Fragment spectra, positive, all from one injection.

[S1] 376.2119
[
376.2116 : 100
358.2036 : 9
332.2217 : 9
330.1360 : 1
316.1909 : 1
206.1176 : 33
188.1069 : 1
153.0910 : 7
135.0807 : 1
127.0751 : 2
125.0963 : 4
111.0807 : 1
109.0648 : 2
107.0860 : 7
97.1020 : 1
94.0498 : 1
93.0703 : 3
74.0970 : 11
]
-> Ion formula C21H30NO5+; adduct and structure open. Confidence 0.97. RT = 4.2 min.
Fragment ions: m/z 74.0970 C4H12N+; m/z 93.0703 C7H9+; m/z 107.0860 C8H11+; m/z 109.0648 C7H9O+; m/z 111.0807 C7H11O+; m/z 125.0963 C8H13O+; m/z 127.0751 C7H11O2+; m/z 135.0807 C9H11O+; m/z 153.0910 C9H13O2+; m/z 206.1176 C12H16NO2+; m/z 316.1909 C19H26NO3+; m/z 376.2116 C21H30NO5+ precursor

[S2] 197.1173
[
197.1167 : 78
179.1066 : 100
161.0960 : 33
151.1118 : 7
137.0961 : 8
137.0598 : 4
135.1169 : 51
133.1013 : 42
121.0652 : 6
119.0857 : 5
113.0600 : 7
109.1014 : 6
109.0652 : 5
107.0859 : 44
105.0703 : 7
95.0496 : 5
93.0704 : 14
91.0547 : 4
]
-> [M+H]+, C11H16O3, CC1(C)CC(O)CC2(C)OC(=O)C=C12, Loliolide [level 2]. Belongs to Organoheterocyclic compounds / Benzofurans. RT = 4.2 min.
Fragment ions: m/z 91.0547 C7H7+; m/z 93.0704 C7H9+; m/z 95.0496 C6H7O+; m/z 105.0703 C8H9+; m/z 107.0859 C8H11+; m/z 109.0652 C7H9O+; m/z 109.1014 C8H13+; m/z 113.0600 C6H9O2+; m/z 119.0857 C9H11+; m/z 121.0652 C8H9O+; m/z 133.1013 C10H13+; m/z 135.1169 C10H15+; m/z 137.0598 C8H9O2+; m/z 137.0961 C9H13O+; m/z 151.1118 C10H15O+; m/z 161.0960 C11H13O+; m/z 179.1066 C11H15O2+; m/z 197.1167 C11H17O3+ precursor

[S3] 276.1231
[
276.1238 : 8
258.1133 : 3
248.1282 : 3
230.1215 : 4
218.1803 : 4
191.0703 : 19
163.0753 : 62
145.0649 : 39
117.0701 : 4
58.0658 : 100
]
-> Ion formula C15H18NO4+; adduct and structure open. Likely class: Carboxylic acids and derivatives. Confidence 1.00. RT = 4.2 min.
Fragment ions: m/z 58.0658 C3H8N+; m/z 117.0701 C9H9+; m/z 145.0649 C10H9O+; m/z 163.0753 C10H11O2+; m/z 191.0703 C11H11O3+; m/z 276.1238 C15H18NO4+ precursor

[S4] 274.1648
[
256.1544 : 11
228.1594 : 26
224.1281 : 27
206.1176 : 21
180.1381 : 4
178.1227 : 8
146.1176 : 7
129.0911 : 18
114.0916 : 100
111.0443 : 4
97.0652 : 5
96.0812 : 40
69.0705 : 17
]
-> Ion formula C13H24NO5+; adduct and structure open. Likely class: Fatty Acyls. Confidence 1.00. RT = 4.2 min.
Fragment ions: m/z 69.0705 C5H9+; m/z 96.0812 C6H10N+; m/z 97.0652 C6H9O+; m/z 114.0916 C6H12NO+; m/z 129.0911 C7H13O2+; m/z 146.1176 C7H16NO2+; m/z 178.1227 C11H16NO+; m/z 206.1176 C12H16NO2+; m/z 224.1281 C12H18NO3+; m/z 228.1594 C12H22NO3+; m/z 256.1544 C13H22NO4+

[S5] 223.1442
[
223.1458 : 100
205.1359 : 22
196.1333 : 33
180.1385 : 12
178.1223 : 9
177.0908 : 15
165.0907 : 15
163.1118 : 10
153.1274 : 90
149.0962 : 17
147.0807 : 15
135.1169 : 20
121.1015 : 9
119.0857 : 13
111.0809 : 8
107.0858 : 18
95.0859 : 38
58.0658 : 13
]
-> Ion formula C12H19N2O2+; adduct and structure open. Confidence 0.94. RT = 4.2 min.
Fragment ions: m/z 58.0658 C3H8N+; m/z 95.0859 C7H11+; m/z 107.0858 C8H11+; m/z 111.0809 C7H11O+; m/z 119.0857 C9H11+; m/z 121.1015 C9H13+; m/z 135.1169 C10H15+; m/z 147.0807 C10H11O+; m/z 149.0962 C10H13O+; m/z 153.1274 C10H17O+; m/z 163.1118 C11H15O+; m/z 165.0907 C10H13O2+; m/z 177.0908 C11H13O2+; m/z 178.1223 C11H16NO+; m/z 180.1385 C11H18NO+; m/z 196.1333 C11H18NO2+; m/z 223.1458 C12H19N2O2+ precursor

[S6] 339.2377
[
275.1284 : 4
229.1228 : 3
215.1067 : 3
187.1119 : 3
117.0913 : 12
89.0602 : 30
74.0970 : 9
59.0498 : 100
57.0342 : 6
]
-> Ion C16H35O7+, likely [M+H]+ of C16H34O7; structure open. Likely class: Organooxygen compounds. Confidence 0.93. RT = 4.2 min.
Fragment ions: m/z 57.0342 C3H5O+; m/z 59.0498 C3H7O+; m/z 89.0602 C4H9O2+; m/z 117.0913 C6H13O2+

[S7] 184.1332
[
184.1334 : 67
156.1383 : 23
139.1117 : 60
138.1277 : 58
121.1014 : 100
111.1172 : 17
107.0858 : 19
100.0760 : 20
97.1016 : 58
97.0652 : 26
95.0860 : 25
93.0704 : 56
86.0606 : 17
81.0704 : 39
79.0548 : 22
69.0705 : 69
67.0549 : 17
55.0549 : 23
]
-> Ion formula C10H18NO2+; adduct and structure open. Confidence 1.00. RT = 4.3 min.
Chance of each structure: azacycloundecane-2,11-dione, O=C1CCCCCCCCC(=O)N1 as [M+H]+ (8%); 10-amino-10-oxodecanoic acid, NC(=O)CCCCCCCCC(=O)O as [M+H-H2O]+ (5%); none of these (87%)
Fragment ions: m/z 55.0549 C4H7+; m/z 67.0549 C5H7+; m/z 69.0705 C5H9+; m/z 79.0548 C6H7+; m/z 81.0704 C6H9+; m/z 86.0606 C4H8NO+; m/z 93.0704 C7H9+; m/z 95.0860 C7H11+; m/z 97.0652 C6H9O+; m/z 97.1016 C7H13+; m/z 100.0760 C5H10NO+; m/z 107.0858 C8H11+; m/z 111.1172 C8H15+; m/z 121.1014 C9H13+; m/z 138.1277 C9H16N+; m/z 139.1117 C9H15O+; m/z 156.1383 C9H18NO+; m/z 184.1334 C10H18NO2+ precursor

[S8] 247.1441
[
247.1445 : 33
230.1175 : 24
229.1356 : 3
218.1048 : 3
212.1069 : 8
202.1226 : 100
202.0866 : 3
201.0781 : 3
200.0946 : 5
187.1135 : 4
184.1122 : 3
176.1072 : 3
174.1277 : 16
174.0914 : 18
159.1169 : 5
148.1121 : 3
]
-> Ion formula C14H19N2O2+; adduct and structure open. Confidence 1.00. RT = 4.3 min.
Fragment ions: m/z 159.1169 C12H15+; m/z 174.0914 C11H12NO+; m/z 174.1277 C12H16N+; m/z 202.1226 C13H16NO+; m/z 212.1069 C14H14NO+; m/z 230.1175 C14H16NO2+; m/z 247.1445 C14H19N2O2+ precursor

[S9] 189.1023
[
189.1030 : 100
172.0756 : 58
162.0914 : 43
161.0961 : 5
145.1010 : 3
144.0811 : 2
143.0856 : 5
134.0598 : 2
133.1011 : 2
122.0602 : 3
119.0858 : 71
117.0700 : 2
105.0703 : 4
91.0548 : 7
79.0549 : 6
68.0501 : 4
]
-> Ion formula C11H13N2O+; adduct and structure open. Confidence 0.95. RT = 4.4 min.
Fragment ions: m/z 68.0501 C4H6N+; m/z 79.0549 C6H7+; m/z 91.0548 C7H7+; m/z 105.0703 C8H9+; m/z 119.0858 C9H11+; m/z 122.0602 C7H8NO+; m/z 162.0914 C10H12NO+; m/z 172.0756 C11H10NO+; m/z 189.1030 C11H13N2O+ precursor

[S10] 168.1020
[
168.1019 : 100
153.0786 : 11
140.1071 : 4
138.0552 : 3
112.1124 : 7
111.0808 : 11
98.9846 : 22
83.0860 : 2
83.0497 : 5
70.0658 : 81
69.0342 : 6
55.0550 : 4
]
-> Ion formula C9H14NO2+; adduct and structure open. Confidence 0.99. RT = 4.5 min.
Fragment ions: m/z 55.0550 C4H7+; m/z 69.0342 C4H5O+; m/z 70.0658 C4H8N+; m/z 83.0497 C5H7O+; m/z 111.0808 C7H11O+; m/z 112.1124 C7H14N+; m/z 140.1071 C8H14NO+; m/z 153.0786 C8H11NO2+•; m/z 168.1019 C9H14NO2+ precursor

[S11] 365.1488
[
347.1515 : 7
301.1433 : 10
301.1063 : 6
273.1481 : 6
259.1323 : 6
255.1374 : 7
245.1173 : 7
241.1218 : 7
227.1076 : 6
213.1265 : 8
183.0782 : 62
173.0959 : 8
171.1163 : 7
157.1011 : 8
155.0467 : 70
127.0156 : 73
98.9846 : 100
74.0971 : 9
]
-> Ion formula C12H31O8P2+; adduct and structure open. Confidence 1.00. RT = 4.5 min.
Fragment ions: m/z 98.9846 H4O4P+; m/z 127.0156 C2H8O4P+; m/z 155.0467 C4H12O4P+; m/z 157.1011 C12H13+; m/z 173.0959 C12H13O+; m/z 183.0782 C6H16O4P+; m/z 213.1265 C8H22O4P+

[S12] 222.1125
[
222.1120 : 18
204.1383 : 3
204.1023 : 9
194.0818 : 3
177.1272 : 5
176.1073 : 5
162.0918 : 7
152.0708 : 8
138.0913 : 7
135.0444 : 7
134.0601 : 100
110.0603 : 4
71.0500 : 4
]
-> Ion C12H16NO3+, likely [M+H]+ of C12H15NO3; structure open. Confidence 0.96. RT = 4.5 min.
Fragment ions: m/z 134.0601 C8H8NO+; m/z 135.0444 C8H7O2+; m/z 138.0913 C8H12NO+; m/z 152.0708 C8H10NO2+; m/z 162.0918 C10H12NO+; m/z 176.1073 C11H14NO+; m/z 204.1023 C12H14NO2+; m/z 222.1120 C12H16NO3+ precursor

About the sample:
Source given for the study: environmental samples
Acquired on: Q Exactive
This injection: method: LC-MS/MS positive mode, Q Exactive; material: seawater dissolved organic matter (PPL extract); setting: CTD cast seawater
Title: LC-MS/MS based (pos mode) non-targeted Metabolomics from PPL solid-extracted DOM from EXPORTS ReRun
Keywords: dom, EXPORTS, Marine Metabolomics
